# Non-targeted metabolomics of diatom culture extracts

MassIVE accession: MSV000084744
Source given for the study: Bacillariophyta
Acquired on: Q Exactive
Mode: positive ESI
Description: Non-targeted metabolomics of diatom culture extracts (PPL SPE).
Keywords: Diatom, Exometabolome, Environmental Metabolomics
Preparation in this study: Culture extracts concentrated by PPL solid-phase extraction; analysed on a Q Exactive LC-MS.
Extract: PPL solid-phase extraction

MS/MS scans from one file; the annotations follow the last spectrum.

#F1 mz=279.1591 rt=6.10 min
83.050 23 C5H7O+
85.065 90 C5H9O+
95.050 17 C6H7O+
99.044 100 C5H7O2+
105.070 18 C8H9+
107.086 19 C8H11+
109.065 14 C7H9O+
113.060 46 C6H9O2+
119.086 23 C9H11+
121.065 19 C8H9O+
123.081 17
131.086 14 C10H11+
133.101 26
135.080 17
143.085 22 C11H11+
145.101 17
147.080 19 C10H11O+
157.101 49 C12H13+
159.117 24 C12H15+
161.096 34 C11H13O+
165.091 30 C10H13O2+
173.096 15 C12H13O+
173.132 19 C13H17+
175.112 76 C12H15O+
183.117 19 C14H15+ (C2H8O4 lost)
185.096 36 C13H13O+ (C3H10O3 lost)
197.132 21 C15H17+ (CH6O4 lost)
201.127 45 C14H17O+ (C2H6O3 lost)
203.106 95 C13H15O2+ (C3H8O2 lost)
215.143 24 C15H19O+ (CH2O2 + H2O lost)
219.138 70 C14H19O2+ (C2H4O2 lost)
221.117 43 C13H17O3+ (C3H6O lost)
233.153 23 C15H21O2+ (CH2O2 lost)
243.138 56 C16H19O2+ (2 H2O lost)
261.148 71 C16H21O3+ (H2O lost)
279.159 45 precursor
#F2 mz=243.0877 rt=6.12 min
145.076 1
170.071 1
172.087 17 C10H10N3+ (C2HNO2 lost)
190.097 1
198.066 3 C11H8N3O+ (CH3NO lost)
200.082 5 C11H10N3O+ (HNCO lost)
216.077 16 C11H10N3O2+ (HCN lost)
243.087 100 precursor
#F3 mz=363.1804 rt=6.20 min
83.050 58 C5H7O+
93.070 40 C7H9+
95.050 65 C6H7O+
105.070 42 C8H9+
107.086 49 C8H11+
109.065 73 C7H9O+
111.081 32 C7H11O+
119.086 49 C9H11+
121.065 43 C8H9O+
121.101 36
123.081 45
133.101 38
135.080 98
137.060 46 C8H9O2+
137.096 33 C9H13O+
145.101 43
147.080 47 C10H11O+
149.060 33 C9H9O2+
149.096 57
153.091 68 C9H13O2+
159.080 34 C11H11O+
161.096 57 C11H13O+
171.117 36 C13H15+
173.096 47 C12H13O+
187.112 38 C13H15O+
189.127 62 C13H17O+
213.127 52 C15H17O+
257.153 46 C17H21O2+
271.169 32 C18H23O2+ (C2H4O4 lost)
299.164 44 C19H23O3+ (CH2O2 + H2O lost)
299.204 41
315.159 42 C19H23O4+ (CH4O2 lost)
317.175 37 C19H25O4+ (CH2O2 lost)
327.159 39 C20H23O4+ (2 H2O lost)
345.169 78 C20H25O5+ (H2O lost)
363.180 100 precursor
#F4 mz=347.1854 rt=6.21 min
83.050 5 C5H7O+
95.050 16 C6H7O+
107.086 3
109.065 3
119.086 3
121.065 3
123.081 3
135.081 5
137.096 3
147.080 3
149.096 6
151.075 4
153.091 5 C9H13O2+
161.096 5 C11H13O+
163.112 3
177.091 5 C11H13O2+
187.112 3
189.127 15 C13H17O+
195.101 7 C11H15O3+
201.128 4
203.106 3
205.122 6 C13H17O2+
207.138 100 C13H19O2+
219.138 4
227.117 3
229.122 4
247.132 4 C15H19O3+
255.113 12
265.143 41 C15H21O4+ (C5H6O lost)
271.108 6
297.123 11
311.164 3
315.134 6
329.146 4
329.175 3
347.185 10 precursor
#F5 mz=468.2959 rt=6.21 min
93.070 11 C7H9+
95.050 14 C6H7O+
109.065 11 C7H9O+
111.044 14 C6H7O2+
111.081 16 C7H11O+
119.086 12 C9H11+
121.101 11
131.086 19 C10H11+
137.060 32 C8H9O2+
143.085 11 C11H11+
145.101 30
149.096 23
151.075 11 C9H11O2+
153.091 57 C9H13O2+
161.096 14 C11H13O+
163.112 12 C11H15O+
171.117 12 C13H15+
173.096 27 C12H13O+
175.112 17 C12H15O+
177.091 29 C11H13O2+
187.112 13 C13H15O+
189.091 46 C12H13O2+
189.127 17 C13H17O+
191.106 100 C12H15O2+
201.127 13 C14H17O+
205.122 12 C13H17O2+
213.127 21 C15H17O+
231.138 34 C15H19O2+
241.122 12 C16H17O2+
249.148 40 C15H21O3+
307.169 19
325.179 50
333.108 20
343.190 27
383.221 22 C24H31O4+ (CH11NO3 lost)
401.232 24 C24H33O5+ (CH9NO2 lost)
#F6 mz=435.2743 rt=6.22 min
81.070 4 C6H9+
83.050 20 C5H7O+
91.055 4 C7H7+
93.070 53 C7H9+
95.050 100 C6H7O+
99.044 5 C5H7O2+
105.070 4 C8H9+
107.086 8 C8H11+
109.065 8 C7H9O+
109.102 5 C8H13+
111.081 20 C7H11O+
113.060 19 C6H9O2+
119.086 5 C9H11+
121.065 5 C8H9O+
121.101 5
123.081 5
125.060 4 C7H9O2+
133.101 4
135.081 63
145.101 5
147.117 4
149.096 5
153.091 25 C9H13O2+
161.096 5 C11H13O+
163.112 6 C11H15O+
165.127 16 C11H17O+
177.127 11 C12H17O+
179.107 5 C11H15O2+
191.143 5 C13H19O+
229.159 6 C16H21O+
243.174 11 C17H23O+
247.169 53 C16H23O2+
357.242 5 C23H33O3+ (C2H6O3 lost)
375.253 7 C23H35O4+ (C2H4O2 lost)
417.265 15 C25H37O5+ (H2O lost)
435.274 5 precursor
#F7 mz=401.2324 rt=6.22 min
83.050 20 C5H7O+
93.070 22 C7H9+
95.050 25 C6H7O+
105.070 17 C8H9+
107.086 25 C8H11+
109.065 21 C7H9O+
111.044 29 C6H7O2+
111.081 37 C7H11O+
119.086 23 C9H11+
121.065 19 C8H9O+
121.101 23
131.086 33 C10H11+
135.080 17
137.060 40 C8H9O2+
143.086 22 C11H11+
145.101 52
149.096 41
151.075 16 C9H11O2+
153.091 86 C9H13O2+
157.101 19 C12H13+
161.096 23 C11H13O+
163.112 17 C11H15O+
171.117 22 C13H15+
173.096 38 C12H13O+
175.112 24 C12H15O+
177.091 37 C11H13O2+
187.112 18 C13H15O+
189.091 44 C12H13O2+
189.127 19 C13H17O+
191.107 100 C12H15O2+
201.127 17 C14H17O+
205.122 16 C13H17O2+
213.127 26 C15H17O+
231.138 21 C15H19O2+
325.179 30 C21H25O3+ (C3H8O2 lost)
401.234 27 precursor
#F8 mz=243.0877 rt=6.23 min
145.076 1
172.087 17 C10H10N3+ (C2HNO2 lost)
190.097 1
198.066 3 C11H8N3O+ (CH3NO lost)
200.082 5 C11H10N3O+ (HNCO lost)
216.077 16 C11H10N3O2+ (HCN lost)
243.087 100 precursor
#F9 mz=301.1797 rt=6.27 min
83.050 19 C5H7O+
93.070 32 C7H9+
95.050 29 C6H7O+
95.086 15 C7H11+
97.065 13 C6H9O+
105.070 13 C8H9+
107.086 31 C8H11+
109.065 18 C7H9O+
111.081 35 C7H11O+
119.086 19 C9H11+
121.065 31 C8H9O+
121.101 38
123.081 19
125.096 16 C8H13O+
127.075 15 C7H11O2+
131.086 25 C10H11+
135.080 41
147.080 22 C10H11O+
149.096 100
153.091 99 C9H13O2+
157.101 13 C12H13+
161.107 22
171.117 18 C13H15+
173.132 14 C13H17+
179.107 15 C11H15O2+
199.112 24 C14H15O+
201.127 14 C14H17O+
205.122 26 C13H17O2+ (C6H8O lost)
206.126 22
213.127 14 C15H17O+ (C4H8O2 lost)
219.138 48 C14H19O2+ (C5H6O lost)
247.133 30 C15H19O3+ (C4H6 lost)
265.142 34
283.127 15
283.168 17 C19H23O2+ (H2O lost)
301.179 94 precursor
#F10 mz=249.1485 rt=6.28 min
81.070 19 C6H9+
83.050 14 C5H7O+
93.070 17 C7H9+
95.050 25 C6H7O+
105.070 15 C8H9+
107.086 14 C8H11+
109.065 18 C7H9O+
111.044 18 C6H7O2+
119.086 22 C9H11+
121.101 16
123.081 14
131.086 25 C10H11+
133.101 14
135.080 13
137.060 21 C8H9O2+
137.096 14 C9H13O+
143.086 15 C11H11+
145.101 53
147.080 25 C10H11O+
147.117 18 C11H15+
149.096 25
157.101 26 C12H13+ (C3H8O3 lost)
161.096 20 C11H13O+ (C4H8O2 lost)
171.117 25 C13H15+ (C2H6O3 lost)
173.096 33 C12H13O+ (C3H8O2 lost)
175.075 15 C11H11O2+ (C4H10O lost)
175.112 33 C12H15O+ (C3H6O2 lost)
185.133 13 C14H17+ (CH2O2 + H2O lost)
189.091 15 C12H13O2+ (C3H8O lost)
189.127 30 C13H17O+ (C2H4O2 lost)
191.107 71 C12H15O2+ (C3H6O lost)
203.105 17
203.143 16 C14H19O+ (CH2O2 lost)
213.127 28 C15H17O+ (2 H2O lost)
231.137 56 C15H19O2+ (H2O lost)
249.147 100 precursor
#F11 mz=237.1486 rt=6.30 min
81.070 13 C6H9+
83.050 13 C5H7O+
95.086 10 C7H11+
105.070 9 C8H9+
107.086 31 C8H11+
109.065 16 C7H9O+
113.060 29 C6H9O2+
117.070 16 C9H9+
119.086 11 C9H11+
121.101 13
123.117 13 C9H15+
125.060 12 C7H9O2+
125.096 12 C8H13O+
133.101 17
135.044 9 C8H7O2+
135.080 16
139.075 35 C8H11O2+ (C6H10O lost)
145.101 11
149.096 15
153.091 38 C9H13O2+ (C5H8O lost)
159.117 13 C12H15+ (C2H6O3 lost)
161.096 15 C11H13O+ (C3H8O2 lost)
163.075 11 C10H11O2+ (C4H10O lost)
163.112 9 C11H15O+ (C3H6O2 lost)
167.107 14 C10H15O2+ (C4H6O lost)
173.132 10 C13H17+ (CH2O2 + H2O lost)
177.091 27 C11H13O2+ (C3H8O lost)
177.127 18 C12H17O+ (C2H4O2 lost)
179.107 20 C11H15O2+ (C3H6O lost)
191.106 14 C12H15O2+ (C2H6O lost)
191.143 14 C13H19O+ (CH2O2 lost)
195.101 15 C11H15O3+ (C3H6 lost)
195.138 22 C12H19O2+ (C2H2O lost)
219.102 17
219.138 38 C14H19O2+ (H2O lost)
237.148 100 precursor
#F12 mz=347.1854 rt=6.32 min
83.050 4 C5H7O+
95.050 58 C6H7O+
105.070 2
107.086 3
109.065 2
119.086 4 C9H11+
121.065 3
121.101 3
123.044 3
123.080 3
135.080 4
137.096 2
147.080 3
149.096 14
151.075 8 C9H11O2+
153.091 5 C9H13O2+
159.080 2
159.117 2
161.096 3
163.075 3
163.112 2
177.091 6 C11H13O2+
178.050 7
187.112 4 C13H15O+
189.091 3
189.127 20 C13H17O+
195.101 6 C11H15O3+
205.122 14 C13H17O2+
207.138 100 C13H19O2+
215.106 3
233.117 10 C14H17O3+
251.127 9 C14H19O4+ (C6H8O lost)
283.169 2
311.164 4
329.175 6 C20H25O4+ (H2O lost)
347.185 13 precursor
#F13 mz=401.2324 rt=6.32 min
81.070 30 C6H9+
83.050 53 C5H7O+
93.070 46 C7H9+
95.050 64 C6H7O+
105.070 34 C8H9+
107.086 46 C8H11+
109.065 55 C7H9O+
111.044 30 C6H7O2+
111.081 50 C7H11O+
119.086 44 C9H11+
121.065 36 C8H9O+
121.101 38
123.081 34
131.086 48 C10H11+
133.101 34
135.081 54
137.060 64 C8H9O2+
145.101 64
147.081 38 C10H11O+
149.096 78
151.075 31 C9H11O2+
153.091 100 C9H13O2+
157.101 33 C12H13+
161.096 40 C11H13O+
163.112 33 C11H15O+
171.117 36 C13H15+
173.096 59 C12H13O+
175.112 34 C12H15O+
177.091 40 C11H13O2+
187.112 32 C13H15O+
189.091 41 C12H13O2+
189.127 30 C13H17O+
191.107 82 C12H15O2+
213.128 41 C15H17O+
231.138 39 C15H19O2+
401.233 82 precursor
#F14 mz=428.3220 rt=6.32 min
81.070 1
83.050 1
85.065 1
87.045 1
87.081 2
89.060 1
97.065 2
99.081 5 C6H11O+
101.060 15 C5H9O2+
101.097 5 C6H13O+
103.076 83 C5H11O2+
109.065 1
115.076 16 C6H11O2+
117.055 2
117.091 100 C6H13O2+
126.055 2
131.070 7 C6H11O3+
143.106 1
145.122 1
151.112 1
153.091 2
159.102 2
161.096 1
161.117 41 C8H17O3+
167.107 1
175.133 30 C9H19O3+
179.128 1
219.159 18 C11H23O4+
233.175 7 C12H25O4+
237.169 8 C11H25O5+
277.201 5
295.211 5 C14H31O6+
353.253 4 C17H37O7+ (C3H9NO lost)
411.295 23 C20H43O8+ (NH3 lost)
#F15 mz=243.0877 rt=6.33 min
145.076 1
170.071 1
172.087 17 C10H10N3+ (C2HNO2 lost)
190.097 1
198.066 3 C11H8N3O+ (CH3NO lost)
200.082 5 C11H10N3O+ (HNCO lost)
216.077 16 C11H10N3O2+ (HCN lost)
243.087 100 precursor
#F16 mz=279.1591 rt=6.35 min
83.050 7 C5H7O+
85.065 3
99.044 5 C5H7O2+
105.070 23 C8H9+
107.086 5 C8H11+
119.086 6 C9H11+
121.065 4 C8H9O+
125.096 4 C8H13O+
131.085 6 C10H11+
133.101 10
135.080 9
145.065 4
145.101 3
147.117 4
157.101 7 C12H13+
159.080 70 C11H11O+
159.116 14 C12H15+
161.096 6 C11H13O+
163.075 6 C10H11O2+
171.117 6 C13H15+
173.096 4
173.132 16 C13H17+
175.112 17 C12H15O+
177.091 8 C11H13O2+
187.075 4
189.127 4 C13H17O+ (C3H6O3 lost)
197.132 7 C15H17+ (CH6O4 lost)
201.127 18 C14H17O+ (C2H6O3 lost)
203.106 6 C13H15O2+ (C3H8O2 lost)
205.086 30 C12H13O3+ (C4H10O lost)
215.143 40 C15H19O+ (CH2O2 + H2O lost)
219.138 33 C14H19O2+ (C2H4O2 lost)
233.153 7 C15H21O2+ (CH2O2 lost)
243.138 16 C16H19O2+ (2 H2O lost)
261.148 100 C16H21O3+ (H2O lost)
279.158 16 precursor
#F17 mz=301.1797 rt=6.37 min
83.050 20 C5H7O+
85.065 11 C5H9O+
93.070 29 C7H9+
95.050 30 C6H7O+
105.070 11 C8H9+
107.086 28 C8H11+
109.065 18 C7H9O+
111.081 35 C7H11O+
119.086 17 C9H11+
121.065 24 C8H9O+
121.101 33
123.044 11 C7H7O2+
123.081 15
125.096 14 C8H13O+
127.075 15 C7H11O2+
131.086 25 C10H11+
135.080 38
147.080 19 C10H11O+
149.096 100
153.091 94 C9H13O2+
157.101 12 C12H13+
171.117 18 C13H15+
175.112 12 C12H15O+
179.107 14 C11H15O2+
189.127 12 C13H17O+
199.112 26 C14H15O+
205.122 21 C13H17O2+ (C6H8O lost)
210.104 12 C15H14O+•
213.127 16 C15H17O+ (C4H8O2 lost)
217.122 13 C14H17O2+ (C5H8O lost)
219.138 13 C14H19O2+ (C5H6O lost)
241.158 14 C17H21O+ (C2H4O2 lost)
243.138 12 C16H19O2+ (C3H6O lost)
245.117 11 C15H17O3+ (C4H8 lost)
283.169 20 C19H23O2+ (H2O lost)
301.179 95 precursor
#F18 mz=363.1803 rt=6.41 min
81.071 12 C6H9+
83.050 27 C5H7O+
93.070 14 C7H9+
95.050 18 C6H7O+
107.086 18 C8H11+
109.065 16 C7H9O+
109.102 14 C8H13+
119.086 14 C9H11+
121.065 13 C8H9O+
121.101 15
123.081 17
135.081 17
137.096 14 C9H13O+
145.101 13
147.080 13 C10H11O+
149.096 16
151.075 20 C9H11O2+
159.081 12 C11H11O+
161.060 15 C10H9O2+
161.096 15 C11H13O+
167.107 12 C10H15O2+
173.096 14 C12H13O+
175.075 15 C11H11O2+
179.070 19 C10H11O3+
187.112 12 C13H15O+
193.086 22 C11H13O3+
194.094 17 C11H14O3+•
203.070 26 C12H11O3+
218.094 42 C13H14O3+•
235.096 27 C13H15O4+
236.104 100 C13H16O4+•
299.164 12 C19H23O3+ (CH2O2 + H2O lost)
309.149 12 C20H21O3+ (3 H2O lost)
327.159 18 C20H23O4+ (2 H2O lost)
345.170 31 C20H25O5+ (H2O lost)
363.180 59 precursor

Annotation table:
F1 (279.1591): The ion is C16H23O4+.
F2 (243.0877): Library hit: lumichrome; C12H10N4O2; [M+H]+; Cc1cc2nc3[nH]c(=O)[nH]c(=O)c3nc2cc1C.
F3 (363.1804): C20H27O6+; most likely C20H26O6 as [M+H]+. No structure assigned.
F4 (347.1854): The ion is C20H27O5+.
F5 (468.2959): C25H42NO7+; most likely C25H38O7 as [M+NH4]+. No structure assigned.
F6 (435.2743): The ion is C25H39O6+.
F7 (401.2324): The ion is C24H33O5+.
F8 (243.0877): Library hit: lumichrome; C12H10N4O2; [M+H]+; Cc1cc2nc3[nH]c(=O)[nH]c(=O)c3nc2cc1C.
F9 (301.1797): The ion is C19H25O3+.
F10 (249.1485): The ion is C15H21O3+.
F11 (237.1486): The ion is C14H21O3+.
F12 (347.1854): The ion is C20H27O5+.
F13 (401.2324): C24H33O5+; most likely C24H32O5 as [M+H]+. No structure assigned.
F14 (428.3220): C20H46NO8+; most likely C20H42O8 as [M+NH4]+. No structure assigned.
F15 (243.0877): lumichrome, C12H10N4O2, [M+H]+, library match (level 2). SMILES Cc1cc2nc3[nH]c(=O)[nH]c(=O)c3nc2cc1C
F16 (279.1591): C16H23O4+; most likely C16H22O4 as [M+H]+. No structure assigned.
Chance of each structure for C16H22O4 [M+H]+: Pestaloficiol F, CC(C)=CCC12OC1C(O)CC1=C2OC(C)(C)CC1=O 0.04 | CC(C=CC1(O)C(C)(C)CC(=O)C2CC21C)=CC(=O)O 0.04 | CC(=CC(=O)O)C=C(C)C1(O)C(C)=CC(=O)CC1(C)C 0.04 | none of these 0.88
F17 (301.1797): The ion is C19H25O3+.
F18 (363.1803): C20H27O6+; most likely C20H26O6 as [M+H]+. No structure assigned.
